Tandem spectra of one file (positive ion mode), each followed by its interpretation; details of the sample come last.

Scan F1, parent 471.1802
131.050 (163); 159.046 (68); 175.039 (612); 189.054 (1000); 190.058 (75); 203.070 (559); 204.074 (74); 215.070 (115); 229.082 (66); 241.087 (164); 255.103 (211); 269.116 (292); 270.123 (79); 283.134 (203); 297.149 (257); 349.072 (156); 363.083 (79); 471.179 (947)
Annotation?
C29H27O6+; most likely C29H26O6 as [M+H]+. No structure assigned. Likely class: Coumarins and derivatives. Confidence 0.92. Elutes at 6.7 min.
Peak assignments: m/z 471.179 C29H27O6+ (precursor) | m/z 349.072 C20H13O6+ | m/z 297.149 C19H21O3+ | m/z 283.134 C18H19O3+ | m/z 269.116 C17H17O3+ | m/z 255.103 C16H15O3+ | m/z 241.087 C15H13O3+ | m/z 215.070 C13H11O3+ | m/z 203.070 C12H11O3+ | m/z 189.054 C11H9O3+ | m/z 175.039 C10H7O3+ | m/z 131.050 C9H7O+

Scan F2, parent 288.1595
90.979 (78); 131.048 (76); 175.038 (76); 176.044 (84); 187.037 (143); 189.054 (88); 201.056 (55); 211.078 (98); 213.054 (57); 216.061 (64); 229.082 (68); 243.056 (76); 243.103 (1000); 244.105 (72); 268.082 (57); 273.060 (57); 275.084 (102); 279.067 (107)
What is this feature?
Ion formula C17H22NO3+; adduct and structure open. Confidence 0.94. Elutes at 6.0 min.
Peak assignments: m/z 243.103 C15H15O3+ | m/z 189.054 C11H9O3+ | m/z 175.038 C10H7O3+ | m/z 131.048 C9H7O+

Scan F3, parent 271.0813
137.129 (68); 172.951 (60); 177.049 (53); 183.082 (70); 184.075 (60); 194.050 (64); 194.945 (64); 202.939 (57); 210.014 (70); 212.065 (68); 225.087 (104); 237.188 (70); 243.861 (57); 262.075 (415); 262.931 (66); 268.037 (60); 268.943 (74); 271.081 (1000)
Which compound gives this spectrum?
Unknown. Elutes at 7.8 min.

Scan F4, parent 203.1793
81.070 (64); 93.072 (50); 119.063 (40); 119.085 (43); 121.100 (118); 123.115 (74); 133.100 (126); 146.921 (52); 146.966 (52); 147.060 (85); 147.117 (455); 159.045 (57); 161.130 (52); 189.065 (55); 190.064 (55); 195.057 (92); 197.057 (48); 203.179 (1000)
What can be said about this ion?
Ion formula C15H23+; adduct and structure open. Confidence 0.99. Elutes at 7.9 min.
Peak assignments: m/z 203.179 C15H23+ (precursor) | m/z 147.117 C11H15+ | m/z 133.100 C10H13+ | m/z 121.100 C9H13+ | m/z 119.085 C9H11+ | m/z 81.070 C6H9+

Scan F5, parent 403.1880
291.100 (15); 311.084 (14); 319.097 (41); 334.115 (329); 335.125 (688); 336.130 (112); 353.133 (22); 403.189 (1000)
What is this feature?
C24H28NaO4+; most likely C24H28O4 as [M+Na]+. No structure assigned. Confidence 0.98. Elutes at 9.3 min.
Ranked candidates for C24H28O4 [M+Na]+: 0.26 Ponfolin, C=CC(C)(C)Oc1c2c(c(C(C)(C)C=C)c3oc(=O)ccc13)OC(C)(C)C=C2 | 0.04 Clausarin, C=CC(C)(C)c1cc2c(O)c3c(c(C(C)(C)C=C)c2oc1=O)OC(C)(C)C=C3 | 0.70 none of these
Peak assignments: m/z 403.189 C24H28NaO4+ (precursor) | m/z 335.125 C19H20NaO4+

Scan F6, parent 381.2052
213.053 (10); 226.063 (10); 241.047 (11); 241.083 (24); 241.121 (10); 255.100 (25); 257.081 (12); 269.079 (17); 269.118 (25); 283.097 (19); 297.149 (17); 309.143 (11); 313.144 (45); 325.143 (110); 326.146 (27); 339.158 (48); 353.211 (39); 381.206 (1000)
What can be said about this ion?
Level 3: C24H28O4 | [M+H]+ | Clausarin or isomer | C=CC(C)(C)c1cc2c(O)c3c(c(C(C)(C)C=C)c2oc1=O)OC(C)(C)C=C3. Elutes at 8.8 min.
Peak assignments: m/z 381.206 C24H29O4+ (precursor) | m/z 353.211 C23H29O3+ | m/z 339.158 C21H23O4+ | m/z 325.143 C20H21O4+ | m/z 313.144 C19H21O4+ | m/z 297.149 C19H21O3+ | m/z 283.097 C17H15O4+ | m/z 269.118 C17H17O3+ | m/z 269.079 C16H13O4+ | m/z 257.081 C15H13O4+ | m/z 255.100 C16H15O3+ | m/z 241.047 C14H9O4+ | m/z 213.053 C13H9O3+

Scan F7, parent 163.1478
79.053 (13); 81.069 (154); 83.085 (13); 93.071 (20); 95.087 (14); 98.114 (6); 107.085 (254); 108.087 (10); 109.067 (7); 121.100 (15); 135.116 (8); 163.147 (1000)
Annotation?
Ion formula C12H19+; adduct and structure open. Confidence 1.00. Elutes at 7.9 min.
Peak assignments: m/z 163.147 C12H19+ (precursor) | m/z 121.100 C9H13+ | m/z 107.085 C8H11+ | m/z 93.071 C7H9+ | m/z 83.085 C6H11+ | m/z 81.069 C6H9+ | m/z 79.053 C6H7+

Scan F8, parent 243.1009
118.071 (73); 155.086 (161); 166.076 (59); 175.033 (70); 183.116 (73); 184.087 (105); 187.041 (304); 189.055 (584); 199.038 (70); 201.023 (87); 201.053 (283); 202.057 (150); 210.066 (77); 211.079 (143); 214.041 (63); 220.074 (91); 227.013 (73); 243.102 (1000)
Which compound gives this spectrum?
Ion formula C15H15O3+; adduct and structure open. Confidence 0.98. Elutes at 7.6 min.
Ranked candidates for C15H16O4 [M+H-H2O]+: 0.29 Auraptenol, C=C(C)C(O)Cc1c(OC)ccc2ccc(=O)oc12 | 0.71 none of these
Peak assignments: m/z 243.102 C15H15O3+ (precursor) | m/z 201.053 C12H9O3+ | m/z 199.038 C12H7O3+ | m/z 189.055 C11H9O3+ | m/z 155.086 C12H11+

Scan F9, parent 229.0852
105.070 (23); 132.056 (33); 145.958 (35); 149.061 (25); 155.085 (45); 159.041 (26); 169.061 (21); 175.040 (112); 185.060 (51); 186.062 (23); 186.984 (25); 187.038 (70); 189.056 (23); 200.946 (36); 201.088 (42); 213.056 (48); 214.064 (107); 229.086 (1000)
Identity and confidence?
Ion formula C14H13O3+; adduct and structure open. Confidence 0.97. Elutes at 9.2 min.
Ranked candidates for C14H12O3 [M+H]+: 0.14 angenomalin, C=C(C)C1Cc2c(ccc3ccc(=O)oc23)O1 | 0.08 2-prop-1-en-2-yl-2,3-dihydrofuro[2,3-g]chromen-6-one, C=C(C)C1Cc2cc3oc(=O)ccc3cc2O1 | 0.06 Seselin, CC1(C)C=Cc2c(ccc3ccc(=O)oc23)O1 | 0.72 none of these
Peak assignments: m/z 229.086 C14H13O3+ (precursor) | m/z 213.056 C13H9O3+ | m/z 187.038 C11H7O3+ | m/z 185.060 C12H9O2+ | m/z 175.040 C10H7O3+ | m/z 155.085 C12H11+ | m/z 149.061 C9H9O2+ | m/z 105.070 C8H9+

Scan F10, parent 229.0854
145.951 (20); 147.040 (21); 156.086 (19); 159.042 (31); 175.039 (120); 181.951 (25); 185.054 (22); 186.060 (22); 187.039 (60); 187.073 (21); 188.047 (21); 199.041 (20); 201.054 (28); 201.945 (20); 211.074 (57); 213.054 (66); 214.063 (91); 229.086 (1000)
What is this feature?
Ion formula C14H13O3+; adduct and structure open. Confidence 1.00. Elutes at 9.0 min.
Ranked candidates for C14H12O3 [M+H]+: 0.24 Seselin, CC1(C)C=Cc2c(ccc3ccc(=O)oc23)O1 | 0.12 2,2-dimethylpyrano[2,3-b]chromen-5-one, CC1(C)C=Cc2c(oc3ccccc3c2=O)O1 | 0.09 2,2-dimethylpyrano[3,2-c]chromen-5-one, CC1(C)C=Cc2c(c3ccccc3oc2=O)O1 | 0.55 none of these
Peak assignments: m/z 229.086 C14H13O3+ (precursor) | m/z 213.054 C13H9O3+ | m/z 211.074 C14H11O2+ | m/z 201.054 C12H9O3+ | m/z 187.039 C11H7O3+ | m/z 175.039 C10H7O3+

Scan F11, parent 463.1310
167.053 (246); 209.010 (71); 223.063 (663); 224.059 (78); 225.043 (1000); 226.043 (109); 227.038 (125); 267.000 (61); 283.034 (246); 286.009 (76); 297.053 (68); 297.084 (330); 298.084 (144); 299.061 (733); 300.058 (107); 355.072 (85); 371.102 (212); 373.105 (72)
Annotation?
Ion formula C23H22F3N2O3S+; adduct and structure open. Confidence 0.92. Elutes at 9.1 min.

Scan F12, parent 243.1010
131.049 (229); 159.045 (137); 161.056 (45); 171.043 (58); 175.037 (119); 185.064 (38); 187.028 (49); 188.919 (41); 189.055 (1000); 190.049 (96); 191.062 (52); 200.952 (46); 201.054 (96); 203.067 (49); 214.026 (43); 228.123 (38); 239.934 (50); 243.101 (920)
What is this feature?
Ion formula C15H15O3+; adduct and structure open. Confidence 1.00. Elutes at 6.4 min.
Peak assignments: m/z 243.101 C15H15O3+ (precursor) | m/z 201.054 C12H9O3+ | m/z 189.055 C11H9O3+ | m/z 175.037 C10H7O3+ | m/z 171.043 C11H7O2+ | m/z 159.045 C10H7O2+ | m/z 131.049 C9H7O+

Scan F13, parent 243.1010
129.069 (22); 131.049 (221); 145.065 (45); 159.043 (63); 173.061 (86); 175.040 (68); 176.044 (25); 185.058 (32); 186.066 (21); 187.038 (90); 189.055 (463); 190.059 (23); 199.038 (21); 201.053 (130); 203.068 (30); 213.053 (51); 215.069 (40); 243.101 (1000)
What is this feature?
Ion formula C15H15O3+; adduct and structure open. Likely class: Coumarins and derivatives. Confidence 1.00. Elutes at 6.0 min.
Peak assignments: m/z 243.101 C15H15O3+ (precursor) | m/z 215.069 C13H11O3+ | m/z 213.053 C13H9O3+ | m/z 201.053 C12H9O3+ | m/z 199.038 C12H7O3+ | m/z 189.055 C11H9O3+ | m/z 187.038 C11H7O3+ | m/z 185.058 C12H9O2+ | m/z 175.040 C10H7O3+ | m/z 159.043 C10H7O2+ | m/z 145.065 C10H9O+ | m/z 131.049 C9H7O+ | m/z 129.069 C10H9+

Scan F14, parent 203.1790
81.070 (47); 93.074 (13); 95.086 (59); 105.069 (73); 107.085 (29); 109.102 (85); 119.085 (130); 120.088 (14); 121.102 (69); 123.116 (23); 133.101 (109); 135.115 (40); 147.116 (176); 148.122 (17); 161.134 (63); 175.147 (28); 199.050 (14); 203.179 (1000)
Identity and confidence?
Ion formula C15H23+; adduct and structure open. Confidence 1.00. Elutes at 8.0 min.
Peak assignments: m/z 203.179 C15H23+ (precursor) | m/z 175.147 C13H19+ | m/z 147.116 C11H15+ | m/z 133.101 C10H13+ | m/z 123.116 C9H15+ | m/z 121.102 C9H13+ | m/z 119.085 C9H11+ | m/z 109.102 C8H13+ | m/z 107.085 C8H11+ | m/z 105.069 C8H9+ | m/z 95.086 C7H11+ | m/z 81.070 C6H9+

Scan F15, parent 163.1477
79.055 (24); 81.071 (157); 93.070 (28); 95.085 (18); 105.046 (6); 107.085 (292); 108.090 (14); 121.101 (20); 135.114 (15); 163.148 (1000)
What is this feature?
Ion formula C12H19+; adduct and structure open. Confidence 1.00. Elutes at 8.0 min.
Peak assignments: m/z 163.148 C12H19+ (precursor) | m/z 121.101 C9H13+ | m/z 107.085 C8H11+ | m/z 95.085 C7H11+ | m/z 93.070 C7H9+ | m/z 81.071 C6H9+ | m/z 79.055 C6H7+

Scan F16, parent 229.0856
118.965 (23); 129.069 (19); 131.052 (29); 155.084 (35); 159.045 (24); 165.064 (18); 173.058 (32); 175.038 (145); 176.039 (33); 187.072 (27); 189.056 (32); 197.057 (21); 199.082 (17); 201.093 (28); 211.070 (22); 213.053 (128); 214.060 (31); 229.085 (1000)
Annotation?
Ion formula C14H13O3+; adduct and structure open. Likely class: Coumarins and derivatives. Confidence 1.00. Elutes at 8.8 min.
Ranked candidates for C14H12O3 [M+H]+: 0.14 angenomalin, C=C(C)C1Cc2c(ccc3ccc(=O)oc23)O1 | 0.07 2-prop-1-en-2-yl-2,3-dihydrofuro[2,3-g]chromen-6-one, C=C(C)C1Cc2cc3oc(=O)ccc3cc2O1 | 0.05 2-prop-1-en-2-yl-2,3-dihydrofuro[3,2-c]chromen-4-one, C=C(C)C1Cc2c(c3ccccc3oc2=O)O1 | 0.74 none of these
Peak assignments: m/z 229.085 C14H13O3+ (precursor) | m/z 213.053 C13H9O3+ | m/z 201.093 C13H13O2+ | m/z 189.056 C11H9O3+ | m/z 175.038 C10H7O3+ | m/z 159.045 C10H7O2+ | m/z 155.084 C12H11+ | m/z 129.069 C10H9+

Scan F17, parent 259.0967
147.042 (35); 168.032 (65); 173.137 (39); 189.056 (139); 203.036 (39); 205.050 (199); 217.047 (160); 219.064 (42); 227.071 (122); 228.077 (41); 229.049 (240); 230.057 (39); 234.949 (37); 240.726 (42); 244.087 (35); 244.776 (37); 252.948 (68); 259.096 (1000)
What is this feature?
Ion formula C15H15O4+; adduct and structure open. Confidence 1.00. Elutes at 7.5 min.
Peak assignments: m/z 259.096 C15H15O4+ (precursor) | m/z 229.049 C13H9O4+ | m/z 227.071 C14H11O3+ | m/z 219.064 C12H11O4+ | m/z 217.047 C12H9O4+ | m/z 205.050 C11H9O4+ | m/z 189.056 C11H9O3+

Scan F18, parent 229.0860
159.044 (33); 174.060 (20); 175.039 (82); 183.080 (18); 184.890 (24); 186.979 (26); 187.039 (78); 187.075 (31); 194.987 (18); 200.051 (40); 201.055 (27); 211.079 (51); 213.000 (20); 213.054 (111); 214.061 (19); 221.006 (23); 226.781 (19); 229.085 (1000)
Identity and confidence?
Ion formula C14H13O3+; adduct and structure open. Confidence 1.00. Elutes at 9.6 min.
Ranked candidates for C14H12O3 [M+H]+: 0.24 Seselin, CC1(C)C=Cc2c(ccc3ccc(=O)oc23)O1 | 0.07 2,2-dimethylpyrano[3,2-c]chromen-5-one, CC1(C)C=Cc2c(c3ccccc3oc2=O)O1 | 0.05 2,2-dimethylpyrano[3,2-h]chromen-9-one, CC1(C)C=Cc2ccc3ccc(=O)oc3c2O1 | 0.64 none of these
Peak assignments: m/z 229.085 C14H13O3+ (precursor) | m/z 213.054 C13H9O3+ | m/z 201.055 C12H9O3+ | m/z 187.075 C12H11O2+ | m/z 187.039 C11H7O3+ | m/z 183.080 C13H11O+ | m/z 175.039 C10H7O3+ | m/z 159.044 C10H7O2+

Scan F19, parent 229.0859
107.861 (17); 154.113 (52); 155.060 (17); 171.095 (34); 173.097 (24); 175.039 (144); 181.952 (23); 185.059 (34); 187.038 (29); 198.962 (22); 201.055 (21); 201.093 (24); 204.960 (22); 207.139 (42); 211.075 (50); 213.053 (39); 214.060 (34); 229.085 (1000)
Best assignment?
Ion formula C14H13O3+; adduct and structure open. Likely class: Coumarins and derivatives. Confidence 0.98. Elutes at 8.6 min.
Ranked candidates: 0.24 Seselin, CC1(C)C=Cc2c(ccc3ccc(=O)oc23)O1 as [M+H]+ | 0.06 Marmesin, CC(C)(O)C1Cc2cc3ccc(=O)oc3cc2O1 as [M+H-H2O]+ | 0.04 2,2-dimethylpyrano[2,3-b]chromen-5-one, CC1(C)C=Cc2c(oc3ccccc3c2=O)O1 as [M+H]+ | 0.66 none of these
Peak assignments: m/z 229.085 C14H13O3+ (precursor) | m/z 213.053 C13H9O3+ | m/z 211.075 C14H11O2+ | m/z 201.055 C12H9O3+ | m/z 187.038 C11H7O3+ | m/z 185.059 C12H9O2+ | m/z 175.039 C10H7O3+ | m/z 173.097 C12H13O+

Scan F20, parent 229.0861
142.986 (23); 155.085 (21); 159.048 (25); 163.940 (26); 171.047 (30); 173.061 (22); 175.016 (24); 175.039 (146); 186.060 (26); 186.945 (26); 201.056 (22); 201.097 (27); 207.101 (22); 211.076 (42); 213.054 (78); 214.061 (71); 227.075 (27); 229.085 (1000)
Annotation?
Ion formula C14H13O3+; adduct and structure open. Confidence 0.99. Elutes at 9.1 min.
Ranked candidates: 0.29 Marmesin, CC(C)(O)C1Cc2cc3ccc(=O)oc3cc2O1 as [M+H-H2O]+ | 0.26 Seselin, CC1(C)C=Cc2c(ccc3ccc(=O)oc23)O1 as [M+H]+ | 0.45 none of these
Peak assignments: m/z 229.085 C14H13O3+ (precursor) | m/z 213.054 C13H9O3+ | m/z 211.076 C14H11O2+ | m/z 201.056 C12H9O3+ | m/z 175.039 C10H7O3+ | m/z 173.061 C11H9O2+ | m/z 155.085 C12H11+

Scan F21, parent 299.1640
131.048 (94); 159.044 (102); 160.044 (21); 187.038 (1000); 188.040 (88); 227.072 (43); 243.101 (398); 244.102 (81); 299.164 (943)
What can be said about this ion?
Ion formula C19H23O3+; adduct and structure open. Confidence 1.00. Elutes at 7.3 min.
Peak assignments: m/z 299.164 C19H23O3+ (precursor) | m/z 243.101 C15H15O3+ | m/z 187.038 C11H7O3+ | m/z 159.044 C10H7O2+ | m/z 131.048 C9H7O+

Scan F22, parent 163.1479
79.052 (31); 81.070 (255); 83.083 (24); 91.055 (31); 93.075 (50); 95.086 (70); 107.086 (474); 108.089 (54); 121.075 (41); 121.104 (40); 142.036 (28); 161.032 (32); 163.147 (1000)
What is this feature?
Ion formula C12H19+; adduct and structure open. Confidence 1.00. Elutes at 6.2 min.
Peak assignments: m/z 163.147 C12H19+ (precursor) | m/z 107.086 C8H11+ | m/z 95.086 C7H11+ | m/z 91.055 C7H7+ | m/z 81.070 C6H9+

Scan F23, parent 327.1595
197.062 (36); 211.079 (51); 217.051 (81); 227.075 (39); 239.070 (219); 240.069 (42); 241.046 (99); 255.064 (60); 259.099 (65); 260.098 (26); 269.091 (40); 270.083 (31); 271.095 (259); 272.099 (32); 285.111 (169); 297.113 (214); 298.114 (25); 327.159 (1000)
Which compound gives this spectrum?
C20H23O4+; most likely C20H22O4 as [M+H]+. No structure assigned. Confidence 0.96. Elutes at 8.0 min.
Ranked candidates for C20H22O4 [M+H]+: 0.22 Dentatin, C=CC(C)(C)c1c2c(c(OC)c3ccc(=O)oc13)C=CC(C)(C)O2 | 0.17 C=CC(C)(C)c1c(OC)c2c(c3ccc(=O)oc13)OC(C)(C)C=C2 | 0.61 none of these
Peak assignments: m/z 327.159 C20H23O4+ (precursor) | m/z 297.113 C18H17O4+ | m/z 285.111 C17H17O4+ | m/z 271.095 C16H15O4+ | m/z 255.064 C15H11O4+ | m/z 239.070 C15H11O3+ | m/z 217.051 C12H9O4+

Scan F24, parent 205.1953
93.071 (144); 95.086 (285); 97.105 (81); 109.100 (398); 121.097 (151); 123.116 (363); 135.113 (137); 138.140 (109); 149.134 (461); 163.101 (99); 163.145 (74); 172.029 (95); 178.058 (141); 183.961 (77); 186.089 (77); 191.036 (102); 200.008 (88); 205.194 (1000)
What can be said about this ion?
Ion formula C15H25+; adduct and structure open. Confidence 1.00. Elutes at 7.5 min.
Peak assignments: m/z 205.194 C15H25+ (precursor) | m/z 149.134 C11H17+ | m/z 123.116 C9H15+ | m/z 109.100 C8H13+ | m/z 95.086 C7H11+

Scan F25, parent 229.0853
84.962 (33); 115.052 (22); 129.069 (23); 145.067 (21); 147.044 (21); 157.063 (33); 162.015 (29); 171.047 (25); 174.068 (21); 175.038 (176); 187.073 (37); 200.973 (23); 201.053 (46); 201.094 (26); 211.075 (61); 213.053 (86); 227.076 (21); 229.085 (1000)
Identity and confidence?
Ion formula C14H13O3+; adduct and structure open. Confidence 1.00. Elutes at 9.6 min.
Ranked candidates for C14H14O4 [M+H-H2O]+: 0.11 Marmesin, CC(C)(O)C1Cc2cc3ccc(=O)oc3cc2O1 | 0.89 none of these
Peak assignments: m/z 229.085 C14H13O3+ (precursor) | m/z 213.053 C13H9O3+ | m/z 211.075 C14H11O2+ | m/z 201.053 C12H9O3+ | m/z 175.038 C10H7O3+ | m/z 147.044 C9H7O2+ | m/z 129.069 C10H9+

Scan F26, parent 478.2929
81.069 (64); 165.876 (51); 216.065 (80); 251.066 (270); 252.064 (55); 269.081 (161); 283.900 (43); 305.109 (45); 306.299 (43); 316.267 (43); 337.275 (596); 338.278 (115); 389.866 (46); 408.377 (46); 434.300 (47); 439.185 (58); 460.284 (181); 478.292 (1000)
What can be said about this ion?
Lipid: LPE 18:2 (C23H44NO7P, [M+H]+). The chain is known only by its carbons and double bonds. Elutes at 6.9 min.
Peak assignments: m/z 478.292 C23H45NO7P+ (precursor) | m/z 460.284 C23H43NO6P+ | m/z 434.300 C22H45NO5P+ | m/z 337.275 C21H37O3+ | m/z 251.066 C9H16O6P+ | m/z 216.065 C12H10NO3+ | m/z 81.069 C6H9+

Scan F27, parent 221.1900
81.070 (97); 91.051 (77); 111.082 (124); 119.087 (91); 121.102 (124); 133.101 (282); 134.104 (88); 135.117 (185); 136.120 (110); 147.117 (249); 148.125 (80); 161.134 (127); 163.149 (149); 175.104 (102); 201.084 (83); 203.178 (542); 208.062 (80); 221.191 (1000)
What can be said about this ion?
Ion formula C15H25O+; adduct and structure open. Confidence 1.00. Elutes at 7.4 min.
Ranked candidates for C15H24O [M+H]+: 0.07 b-Caryophyllene oxide, C=C1CCC2OC2(C)CCC2C1CC2(C)C | 0.03 Cabreuva oxide B, C=CC1(C)CC2C=C(C)CCC2C(C)(C)O1 | 0.90 none of these
Peak assignments: m/z 221.191 C15H25O+ (precursor) | m/z 203.178 C15H23+ | m/z 163.149 C12H19+ | m/z 147.117 C11H15+ | m/z 135.117 C10H15+ | m/z 133.101 C10H13+ | m/z 121.102 C9H13+ | m/z 119.087 C9H11+ | m/z 111.082 C7H11O+ | m/z 81.070 C6H9+

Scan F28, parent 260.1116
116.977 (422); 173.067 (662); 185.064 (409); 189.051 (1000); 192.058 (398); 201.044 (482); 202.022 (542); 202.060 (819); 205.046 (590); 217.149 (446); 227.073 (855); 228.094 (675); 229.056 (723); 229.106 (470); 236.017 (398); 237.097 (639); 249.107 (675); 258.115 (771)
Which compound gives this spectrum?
Not annotated. Elutes at 8.9 min.

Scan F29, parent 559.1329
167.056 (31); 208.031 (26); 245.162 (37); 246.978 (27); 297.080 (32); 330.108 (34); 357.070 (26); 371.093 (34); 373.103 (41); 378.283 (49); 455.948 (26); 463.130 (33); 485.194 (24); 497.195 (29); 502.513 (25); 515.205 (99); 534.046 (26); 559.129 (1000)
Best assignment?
Not annotated. Elutes at 10.2 min.

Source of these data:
Organism or sample type: Citrus sinensis
Instrument: maXis 4G
Preparation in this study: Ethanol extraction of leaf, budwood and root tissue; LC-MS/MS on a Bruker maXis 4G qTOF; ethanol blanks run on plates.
Strain: Parson Brown scion
Health: Survivor
Genotype: rootstock Sour Orange
Extract: ethanol
Material: Roots
Setting: orchard grove
Disease rating: 1.5
Data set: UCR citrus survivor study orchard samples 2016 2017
